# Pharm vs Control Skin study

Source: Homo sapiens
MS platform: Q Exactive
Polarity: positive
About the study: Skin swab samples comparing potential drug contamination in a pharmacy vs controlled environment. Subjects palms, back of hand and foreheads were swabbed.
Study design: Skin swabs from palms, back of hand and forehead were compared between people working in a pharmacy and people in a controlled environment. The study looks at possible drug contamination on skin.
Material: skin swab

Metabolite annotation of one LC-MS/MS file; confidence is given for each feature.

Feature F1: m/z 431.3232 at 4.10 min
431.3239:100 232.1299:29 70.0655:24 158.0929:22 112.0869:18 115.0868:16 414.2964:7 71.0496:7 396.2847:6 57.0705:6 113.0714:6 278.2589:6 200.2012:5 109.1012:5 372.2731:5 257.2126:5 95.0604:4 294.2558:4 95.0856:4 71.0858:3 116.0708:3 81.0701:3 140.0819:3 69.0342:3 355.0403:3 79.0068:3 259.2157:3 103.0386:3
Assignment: Best ion formula, uncertain: C21H43N4O5+. Estimated probability 0.51.
Fragment ions: 431.3239: C21H43N4O5+ precursor; 414.2964: C21H40N3O5+; 278.2589: C17H32N3+; 232.1299: C9H18N3O4+; 200.2012: C12H26NO+; 158.0929: C6H12N3O2+; 140.0819: C6H10N3O+; 116.0708: C5H10NO2+; 115.0868: C5H11N2O+; 113.0714: C5H9N2O+; 112.0869: C5H10N3+; 109.1012: C8H13+; 103.0386: C4H7O3+; 95.0856: C7H11+; 95.0604: C5H7N2+; 81.0701: C6H9+; 71.0858: C5H11+; 71.0496: C4H7O+; 70.0655: C4H8N+; 69.0342: C4H5O+; 57.0705: C4H9+

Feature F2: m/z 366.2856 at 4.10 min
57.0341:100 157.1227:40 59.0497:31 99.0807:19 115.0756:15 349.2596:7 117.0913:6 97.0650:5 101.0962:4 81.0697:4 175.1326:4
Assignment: Likely formula C18H36O6 ([M+NH4]+, ion C18H40NO6+). Estimated probability 0.98.
Possible structures for C18H36O6 [M+NH4]+ (probability): C=CCOCC(C)OCC(C)OCC(C)OCC(C)OCC(C)O, p=0.38; C=CCOC(C)COC(C)COC(C)COC(C)COC(C)CO, p=0.17; CC1COC(C)COC(C)COC(C)COC(C)COC(C)CO1, p=0.16; something else, p=0.29
Fragment ions: 349.2596: C18H37O6+; 157.1227: C9H17O2+; 117.0913: C6H13O2+; 115.0756: C6H11O2+; 101.0962: C6H13O+; 99.0807: C6H11O+; 97.0650: C6H9O+; 59.0497: C3H7O+; 57.0341: C3H5O+

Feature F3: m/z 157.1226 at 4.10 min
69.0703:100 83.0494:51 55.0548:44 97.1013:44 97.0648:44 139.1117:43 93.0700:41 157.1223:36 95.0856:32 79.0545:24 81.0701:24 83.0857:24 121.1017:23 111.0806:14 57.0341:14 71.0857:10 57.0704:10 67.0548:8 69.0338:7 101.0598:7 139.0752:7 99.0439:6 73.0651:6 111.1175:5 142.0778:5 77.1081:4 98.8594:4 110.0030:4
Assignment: Ion formula C9H17O2+; adduct and structure open. Estimated probability 1.00.
Fragment ions: 157.1223: C9H17O2+ precursor; 139.1117: C9H15O+; 121.1017: C9H13+; 111.1175: C8H15+; 111.0806: C7H11O+; 101.0598: C5H9O2+; 99.0439: C5H7O2+; 97.1013: C7H13+; 97.0648: C6H9O+; 95.0856: C7H11+; 93.0700: C7H9+; 83.0857: C6H11+; 83.0494: C5H7O+; 81.0701: C6H9+; 79.0545: C6H7+; 73.0651: C4H9O+; 71.0857: C5H11+; 69.0703: C5H9+; 69.0338: C4H5O+; 67.0548: C5H7+; 57.0704: C4H9+; 57.0341: C3H5O+; 55.0548: C4H7+

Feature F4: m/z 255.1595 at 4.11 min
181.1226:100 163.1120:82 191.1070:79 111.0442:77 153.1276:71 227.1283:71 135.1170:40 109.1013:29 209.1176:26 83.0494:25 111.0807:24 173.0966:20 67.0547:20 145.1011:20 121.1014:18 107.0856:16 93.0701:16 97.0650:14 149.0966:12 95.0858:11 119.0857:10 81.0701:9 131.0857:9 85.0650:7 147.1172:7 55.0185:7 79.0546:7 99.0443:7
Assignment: Ion formula C14H23O4+; adduct and structure open. Estimated probability 1.00.
Fragment ions: 227.1283: C12H19O4+; 209.1176: C12H17O3+; 191.1070: C12H15O2+; 181.1226: C11H17O2+; 173.0966: C12H13O+; 163.1120: C11H15O+; 153.1276: C10H17O+; 149.0966: C10H13O+; 147.1172: C11H15+; 145.1011: C11H13+; 135.1170: C10H15+; 131.0857: C10H11+; 121.1014: C9H13+; 119.0857: C9H11+; 111.0807: C7H11O+; 111.0442: C6H7O2+; 109.1013: C8H13+; 107.0856: C8H11+; 99.0443: C5H7O2+; 97.0650: C6H9O+; 95.0858: C7H11+; 93.0701: C7H9+; 85.0650: C5H9O+; 83.0494: C5H7O+; 81.0701: C6H9+; 79.0546: C6H7+; 67.0547: C5H7+; 55.0185: C3H3O+

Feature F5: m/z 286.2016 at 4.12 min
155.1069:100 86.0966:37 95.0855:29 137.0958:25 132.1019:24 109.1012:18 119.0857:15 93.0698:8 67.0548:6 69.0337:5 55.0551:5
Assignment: Ion formula C15H28NO4+; adduct and structure open. Estimated probability 1.00.
Fragment ions: 155.1069: C9H15O2+; 137.0958: C9H13O+; 132.1019: C6H14NO2+; 119.0857: C9H11+; 109.1012: C8H13+; 95.0855: C7H11+; 93.0698: C7H9+; 86.0966: C5H12N+; 69.0337: C4H5O+; 67.0548: C5H7+; 55.0551: C4H7+

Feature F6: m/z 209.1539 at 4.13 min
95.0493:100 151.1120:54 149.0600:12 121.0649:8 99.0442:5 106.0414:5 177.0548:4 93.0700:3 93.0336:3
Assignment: Ion formula C13H21O2+; adduct and structure open. Estimated probability 1.00.
Fragment ions: 151.1120: C10H15O+; 121.0649: C8H9O+; 99.0442: C5H7O2+; 95.0493: C6H7O+

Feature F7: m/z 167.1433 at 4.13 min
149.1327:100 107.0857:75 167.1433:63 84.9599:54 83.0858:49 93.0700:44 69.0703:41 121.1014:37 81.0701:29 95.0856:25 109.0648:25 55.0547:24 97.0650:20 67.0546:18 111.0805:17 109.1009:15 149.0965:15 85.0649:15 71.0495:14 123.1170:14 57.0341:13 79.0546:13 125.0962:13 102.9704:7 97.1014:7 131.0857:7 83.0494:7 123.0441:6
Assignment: Ion formula C11H19O+; adduct and structure open. Estimated probability 1.00.
Fragment ions: 167.1433: C11H19O+ precursor; 149.1327: C11H17+; 125.0962: C8H13O+; 123.1170: C9H15+; 121.1014: C9H13+; 111.0805: C7H11O+; 109.1009: C8H13+; 109.0648: C7H9O+; 107.0857: C8H11+; 97.1014: C7H13+; 97.0650: C6H9O+; 95.0856: C7H11+; 93.0700: C7H9+; 85.0649: C5H9O+; 83.0858: C6H11+; 83.0494: C5H7O+; 81.0701: C6H9+; 79.0546: C6H7+; 71.0495: C4H7O+; 69.0703: C5H9+; 67.0546: C5H7+; 57.0341: C3H5O+; 55.0547: C4H7+

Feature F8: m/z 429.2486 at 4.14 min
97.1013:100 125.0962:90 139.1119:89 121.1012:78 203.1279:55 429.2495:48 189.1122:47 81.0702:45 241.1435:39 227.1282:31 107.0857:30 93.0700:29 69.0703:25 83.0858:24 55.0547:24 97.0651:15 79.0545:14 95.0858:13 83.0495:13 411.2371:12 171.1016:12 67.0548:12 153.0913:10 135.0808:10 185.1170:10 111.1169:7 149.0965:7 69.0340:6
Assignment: Ion formula C22H37O8+; adduct and structure open. Estimated probability 0.98.
Fragment ions: 429.2495: C22H37O8+ precursor; 411.2371: C22H35O7+; 241.1435: C13H21O4+; 227.1282: C12H19O4+; 203.1279: C10H19O4+; 189.1122: C9H17O4+; 185.1170: C10H17O3+; 171.1016: C9H15O3+; 153.0913: C9H13O2+; 149.0965: C10H13O+; 139.1119: C9H15O+; 135.0808: C9H11O+; 125.0962: C8H13O+; 121.1012: C9H13+; 111.1169: C8H15+; 107.0857: C8H11+; 97.1013: C7H13+; 97.0651: C6H9O+; 95.0858: C7H11+; 93.0700: C7H9+; 83.0858: C6H11+; 83.0495: C5H7O+; 81.0702: C6H9+; 79.0545: C6H7+; 69.0703: C5H9+; 69.0340: C4H5O+; 67.0548: C5H7+; 55.0547: C4H7+

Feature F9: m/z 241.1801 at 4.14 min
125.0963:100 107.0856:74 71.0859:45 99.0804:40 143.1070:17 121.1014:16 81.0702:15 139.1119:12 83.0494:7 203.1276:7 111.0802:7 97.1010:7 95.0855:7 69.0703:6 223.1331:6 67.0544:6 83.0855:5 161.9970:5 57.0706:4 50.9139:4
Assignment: Ion formula C14H25O3+; adduct and structure open. Estimated probability 0.93.
Fragment ions: 143.1070: C8H15O2+; 139.1119: C9H15O+; 125.0963: C8H13O+; 121.1014: C9H13+; 111.0802: C7H11O+; 107.0856: C8H11+; 99.0804: C6H11O+; 97.1010: C7H13+; 95.0855: C7H11+; 83.0855: C6H11+; 83.0494: C5H7O+; 81.0702: C6H9+; 71.0859: C5H11+; 69.0703: C5H9+; 67.0544: C5H7+

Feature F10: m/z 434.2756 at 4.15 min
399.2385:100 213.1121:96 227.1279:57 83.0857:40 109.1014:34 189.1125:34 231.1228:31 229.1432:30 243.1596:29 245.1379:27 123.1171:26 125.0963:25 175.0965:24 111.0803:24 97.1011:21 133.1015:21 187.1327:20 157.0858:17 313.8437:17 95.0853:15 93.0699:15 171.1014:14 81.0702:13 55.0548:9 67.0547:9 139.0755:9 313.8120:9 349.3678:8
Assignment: Likely formula C21H36O8 ([M+NH4]+, ion C21H40NO8+). Estimated probability 0.97.
Fragment ions: 399.2385: C21H35O7+; 245.1379: C12H21O5+; 243.1596: C13H23O4+; 231.1228: C11H19O5+; 229.1432: C12H21O4+; 227.1279: C12H19O4+; 213.1121: C11H17O4+; 189.1125: C9H17O4+; 187.1327: C10H19O3+; 175.0965: C8H15O4+; 171.1014: C9H15O3+; 157.0858: C8H13O3+; 139.0755: C8H11O2+; 133.1015: C10H13+; 125.0963: C8H13O+; 123.1171: C9H15+; 111.0803: C7H11O+; 109.1014: C8H13+; 97.1011: C7H13+; 95.0853: C7H11+; 93.0699: C7H9+; 83.0857: C6H11+; 81.0702: C6H9+; 67.0547: C5H7+; 55.0548: C4H7+

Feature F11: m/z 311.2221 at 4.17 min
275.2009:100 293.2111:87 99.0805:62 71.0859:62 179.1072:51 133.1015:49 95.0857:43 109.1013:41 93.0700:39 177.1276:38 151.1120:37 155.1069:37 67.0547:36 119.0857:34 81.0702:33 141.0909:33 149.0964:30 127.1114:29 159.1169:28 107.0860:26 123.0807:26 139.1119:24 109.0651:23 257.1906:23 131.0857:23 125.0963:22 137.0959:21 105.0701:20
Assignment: Ion formula C18H31O4+; adduct and structure open. Estimated probability 1.00.
Fragment ions: 293.2111: C18H29O3+; 275.2009: C18H27O2+; 257.1906: C18H25O+; 179.1072: C11H15O2+; 177.1276: C12H17O+; 159.1169: C12H15+; 155.1069: C9H15O2+; 151.1120: C10H15O+; 149.0964: C10H13O+; 141.0909: C8H13O2+; 139.1119: C9H15O+; 137.0959: C9H13O+; 133.1015: C10H13+; 131.0857: C10H11+; 127.1114: C8H15O+; 125.0963: C8H13O+; 123.0807: C8H11O+; 119.0857: C9H11+; 109.1013: C8H13+; 109.0651: C7H9O+; 107.0860: C8H11+; 105.0701: C8H9+; 99.0805: C6H11O+; 95.0857: C7H11+; 93.0700: C7H9+; 81.0702: C6H9+; 71.0859: C5H11+; 67.0547: C5H7+

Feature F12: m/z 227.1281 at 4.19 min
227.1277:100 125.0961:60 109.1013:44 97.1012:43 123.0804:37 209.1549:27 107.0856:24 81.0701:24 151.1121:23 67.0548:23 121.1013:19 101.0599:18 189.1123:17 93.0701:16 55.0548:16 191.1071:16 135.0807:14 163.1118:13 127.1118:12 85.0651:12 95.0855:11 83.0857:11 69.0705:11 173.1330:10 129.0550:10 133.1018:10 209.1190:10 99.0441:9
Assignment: Ion formula C12H19O4+; adduct and structure open. Estimated probability 0.99.
Fragment ions: 227.1277: C12H19O4+ precursor; 191.1071: C12H15O2+; 189.1123: C9H17O4+; 163.1118: C11H15O+; 151.1121: C10H15O+; 135.0807: C9H11O+; 133.1018: C10H13+; 129.0550: C6H9O3+; 127.1118: C8H15O+; 125.0961: C8H13O+; 123.0804: C8H11O+; 121.1013: C9H13+; 109.1013: C8H13+; 107.0856: C8H11+; 101.0599: C5H9O2+; 99.0441: C5H7O2+; 97.1012: C7H13+; 95.0855: C7H11+; 93.0701: C7H9+; 85.0651: C5H9O+; 83.0857: C6H11+; 81.0701: C6H9+; 69.0705: C5H9+; 67.0548: C5H7+; 55.0548: C4H7+

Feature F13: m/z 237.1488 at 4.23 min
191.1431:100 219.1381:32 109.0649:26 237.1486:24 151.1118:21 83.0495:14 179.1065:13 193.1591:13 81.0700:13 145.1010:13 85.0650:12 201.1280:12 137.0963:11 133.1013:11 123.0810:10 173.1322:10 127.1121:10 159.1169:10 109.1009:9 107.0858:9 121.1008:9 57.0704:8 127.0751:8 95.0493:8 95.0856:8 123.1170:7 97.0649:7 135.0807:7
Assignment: Ion formula C14H21O3+; adduct and structure open. Estimated probability 1.00.
Fragment ions: 237.1486: C14H21O3+ precursor; 219.1381: C14H19O2+; 201.1280: C14H17O+; 193.1591: C13H21O+; 191.1431: C13H19O+; 179.1065: C11H15O2+; 173.1322: C13H17+; 159.1169: C12H15+; 151.1118: C10H15O+; 145.1010: C11H13+; 137.0963: C9H13O+; 135.0807: C9H11O+; 133.1013: C10H13+; 127.1121: C8H15O+; 127.0751: C7H11O2+; 123.1170: C9H15+; 123.0810: C8H11O+; 121.1008: C9H13+; 109.1009: C8H13+; 109.0649: C7H9O+; 107.0858: C8H11+; 97.0649: C6H9O+; 95.0856: C7H11+; 95.0493: C6H7O+; 85.0650: C5H9O+; 83.0495: C5H7O+; 81.0700: C6H9+; 57.0704: C4H9+

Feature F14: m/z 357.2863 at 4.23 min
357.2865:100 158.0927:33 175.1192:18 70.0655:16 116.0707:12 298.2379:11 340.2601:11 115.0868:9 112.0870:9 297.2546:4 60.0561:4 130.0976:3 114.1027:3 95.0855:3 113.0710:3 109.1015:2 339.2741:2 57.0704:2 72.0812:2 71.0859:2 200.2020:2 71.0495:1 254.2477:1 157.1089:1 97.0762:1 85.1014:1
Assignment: [M+H]+, C18H36N4O3, CCCCCCCCCCCC(=O)NC(CCCN=C(N)N)C(=O)O, Arg-C12:0 [level 2] Chain, branch and double-bond positions are not determined.
Fragment ions: 357.2865: C18H37N4O3+ precursor; 340.2601: C18H34N3O3+; 298.2379: C17H32NO3+; 297.2546: C17H33N2O2+; 254.2477: C16H32NO+; 200.2020: C12H26NO+; 175.1192: C6H15N4O2+; 158.0927: C6H12N3O2+; 157.1089: C6H13N4O+; 130.0976: C5H12N3O+; 116.0707: C5H10NO2+; 115.0868: C5H11N2O+; 114.1027: C5H12N3+; 113.0710: C5H9N2O+; 112.0870: C5H10N3+; 109.1015: C8H13+; 97.0762: C5H9N2+; 95.0855: C7H11+; 85.1014: C6H13+; 72.0812: C4H10N+; 71.0859: C5H11+; 71.0495: C4H7O+; 70.0655: C4H8N+; 57.0704: C4H9+

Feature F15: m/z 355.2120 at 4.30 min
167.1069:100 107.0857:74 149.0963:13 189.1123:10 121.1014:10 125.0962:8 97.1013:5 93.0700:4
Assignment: Ion formula C19H31O6+; adduct and structure open. Estimated probability 0.98.
Fragment ions: 189.1123: C9H17O4+; 167.1069: C10H15O2+; 149.0963: C10H13O+; 125.0962: C8H13O+; 121.1014: C9H13+; 107.0857: C8H11+; 97.1013: C7H13+

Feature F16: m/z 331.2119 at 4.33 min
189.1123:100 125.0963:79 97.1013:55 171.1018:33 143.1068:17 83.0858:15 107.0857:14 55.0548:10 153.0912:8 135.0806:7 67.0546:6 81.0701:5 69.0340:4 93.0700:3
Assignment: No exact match. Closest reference: MG 9:1;O2 ([M+H]+ 263.1489), shifted by +68.0626 (+C5H8). That gives C17H30O6 ([M+H]+). The link is tentative.
Fragment ions: 189.1123: C9H17O4+; 171.1018: C9H15O3+; 153.0912: C9H13O2+; 143.1068: C8H15O2+; 135.0806: C9H11O+; 125.0963: C8H13O+; 107.0857: C8H11+; 97.1013: C7H13+; 93.0700: C7H9+; 83.0858: C6H11+; 81.0701: C6H9+; 69.0340: C4H5O+; 67.0546: C5H7+; 55.0548: C4H7+

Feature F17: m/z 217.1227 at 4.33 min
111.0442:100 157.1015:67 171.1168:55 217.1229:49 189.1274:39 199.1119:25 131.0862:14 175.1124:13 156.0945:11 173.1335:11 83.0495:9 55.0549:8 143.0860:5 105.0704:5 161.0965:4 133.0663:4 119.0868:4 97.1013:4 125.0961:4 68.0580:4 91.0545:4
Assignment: Ion formula C14H17O2+; adduct and structure open. Estimated probability 1.00.
Fragment ions: 217.1229: C14H17O2+ precursor; 199.1119: C14H15O+; 189.1274: C13H17O+; 175.1124: C12H15O+; 173.1335: C13H17+; 171.1168: C13H15+; 161.0965: C11H13O+; 157.1015: C12H13+; 156.0945: C12H12+•; 143.0860: C11H11+; 131.0862: C10H11+; 125.0961: C8H13O+; 111.0442: C6H7O2+; 105.0704: C8H9+; 97.1013: C7H13+; 83.0495: C5H7O+; 55.0549: C4H7+

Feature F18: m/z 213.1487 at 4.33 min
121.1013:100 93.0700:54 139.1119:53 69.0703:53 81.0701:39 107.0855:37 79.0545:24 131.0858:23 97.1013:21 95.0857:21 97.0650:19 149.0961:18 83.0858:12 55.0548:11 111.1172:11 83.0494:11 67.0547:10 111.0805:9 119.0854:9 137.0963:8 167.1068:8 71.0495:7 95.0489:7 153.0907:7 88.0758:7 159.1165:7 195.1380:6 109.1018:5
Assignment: Ion formula C12H21O3+; adduct and structure open. Estimated probability 1.00.
Fragment ions: 195.1380: C12H19O2+; 167.1068: C10H15O2+; 159.1165: C12H15+; 153.0907: C9H13O2+; 149.0961: C10H13O+; 139.1119: C9H15O+; 137.0963: C9H13O+; 131.0858: C10H11+; 121.1013: C9H13+; 119.0854: C9H11+; 111.1172: C8H15+; 111.0805: C7H11O+; 109.1018: C8H13+; 107.0855: C8H11+; 97.1013: C7H13+; 97.0650: C6H9O+; 95.0857: C7H11+; 95.0489: C6H7O+; 93.0700: C7H9+; 83.0858: C6H11+; 83.0494: C5H7O+; 81.0701: C6H9+; 79.0545: C6H7+; 71.0495: C4H7O+; 69.0703: C5H9+; 67.0547: C5H7+; 55.0548: C4H7+

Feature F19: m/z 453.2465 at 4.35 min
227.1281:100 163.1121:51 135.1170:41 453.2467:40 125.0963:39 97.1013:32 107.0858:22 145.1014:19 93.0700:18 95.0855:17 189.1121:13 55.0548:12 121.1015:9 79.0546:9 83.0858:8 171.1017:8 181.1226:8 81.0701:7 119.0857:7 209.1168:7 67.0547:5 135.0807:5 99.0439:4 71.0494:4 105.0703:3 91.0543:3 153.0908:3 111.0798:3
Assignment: Ion formula C22H38NaO8+; adduct and structure open. This ion alone may not settle the call. Estimated probability 0.96.
Fragment ions: 453.2467: C22H38NaO8+ precursor; 227.1281: C12H19O4+; 209.1168: C12H17O3+; 189.1121: C9H17O4+; 181.1226: C11H17O2+; 171.1017: C9H15O3+; 163.1121: C11H15O+; 145.1014: C11H13+; 135.1170: C10H15+; 135.0807: C9H11O+; 125.0963: C8H13O+; 121.1015: C9H13+; 119.0857: C9H11+; 107.0858: C8H11+; 99.0439: C5H7O2+; 97.1013: C7H13+; 95.0855: C7H11+; 93.0700: C7H9+; 83.0858: C6H11+; 81.0701: C6H9+; 79.0546: C6H7+; 71.0494: C4H7O+; 67.0547: C5H7+; 55.0548: C4H7+

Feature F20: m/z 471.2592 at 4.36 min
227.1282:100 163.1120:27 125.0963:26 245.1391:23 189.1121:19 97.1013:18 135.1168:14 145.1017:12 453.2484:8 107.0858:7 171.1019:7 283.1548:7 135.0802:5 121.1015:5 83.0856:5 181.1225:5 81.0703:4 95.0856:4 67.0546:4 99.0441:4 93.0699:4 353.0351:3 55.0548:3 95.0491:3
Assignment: Best ion formula, uncertain: C24H39O9+. Estimated probability 0.89.
Fragment ions: 453.2484: C24H37O8+; 283.1548: C15H23O5+; 245.1391: C12H21O5+; 227.1282: C12H19O4+; 189.1121: C9H17O4+; 181.1225: C11H17O2+; 171.1019: C9H15O3+; 163.1120: C11H15O+; 145.1017: C11H13+; 135.1168: C10H15+; 135.0802: C9H11O+; 125.0963: C8H13O+; 121.1015: C9H13+; 107.0858: C8H11+; 97.1013: C7H13+; 95.0856: C7H11+; 83.0856: C6H11+; 81.0703: C6H9+; 67.0546: C5H7+

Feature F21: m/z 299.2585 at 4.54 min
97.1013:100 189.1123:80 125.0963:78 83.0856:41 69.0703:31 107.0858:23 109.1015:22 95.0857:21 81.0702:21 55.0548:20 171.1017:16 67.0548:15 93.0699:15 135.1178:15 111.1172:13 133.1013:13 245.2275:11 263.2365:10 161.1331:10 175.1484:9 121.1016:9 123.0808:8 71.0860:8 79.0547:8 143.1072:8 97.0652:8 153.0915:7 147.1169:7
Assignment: Ion formula C18H35O3+; adduct and structure open. Estimated probability 1.00.
Fragment ions: 263.2365: C18H31O+; 245.2275: C18H29+; 171.1017: C9H15O3+; 161.1331: C12H17+; 153.0915: C9H13O2+; 147.1169: C11H15+; 143.1072: C8H15O2+; 135.1178: C10H15+; 133.1013: C10H13+; 125.0963: C8H13O+; 123.0808: C8H11O+; 121.1016: C9H13+; 111.1172: C8H15+; 109.1015: C8H13+; 107.0858: C8H11+; 97.1013: C7H13+; 97.0652: C6H9O+; 95.0857: C7H11+; 93.0699: C7H9+; 83.0856: C6H11+; 81.0702: C6H9+; 79.0547: C6H7+; 71.0860: C5H11+; 69.0703: C5H9+; 67.0548: C5H7+; 55.0548: C4H7+

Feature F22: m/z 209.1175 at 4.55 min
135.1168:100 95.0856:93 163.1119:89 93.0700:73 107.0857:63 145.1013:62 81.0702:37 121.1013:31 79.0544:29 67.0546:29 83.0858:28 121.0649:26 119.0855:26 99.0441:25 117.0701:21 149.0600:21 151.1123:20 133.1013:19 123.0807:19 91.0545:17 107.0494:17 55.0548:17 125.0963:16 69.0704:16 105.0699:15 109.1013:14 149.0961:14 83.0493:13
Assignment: Ion formula C12H17O3+; adduct and structure open. Estimated probability 1.00.
Fragment ions: 163.1119: C11H15O+; 151.1123: C10H15O+; 149.0961: C10H13O+; 149.0600: C9H9O2+; 145.1013: C11H13+; 135.1168: C10H15+; 133.1013: C10H13+; 125.0963: C8H13O+; 123.0807: C8H11O+; 121.1013: C9H13+; 121.0649: C8H9O+; 119.0855: C9H11+; 117.0701: C9H9+; 109.1013: C8H13+; 107.0857: C8H11+; 107.0494: C7H7O+; 105.0699: C8H9+; 99.0441: C5H7O2+; 95.0856: C7H11+; 93.0700: C7H9+; 91.0545: C7H7+; 83.0858: C6H11+; 83.0493: C5H7O+; 81.0702: C6H9+; 79.0544: C6H7+; 69.0704: C5H9+; 67.0546: C5H7+; 55.0548: C4H7+
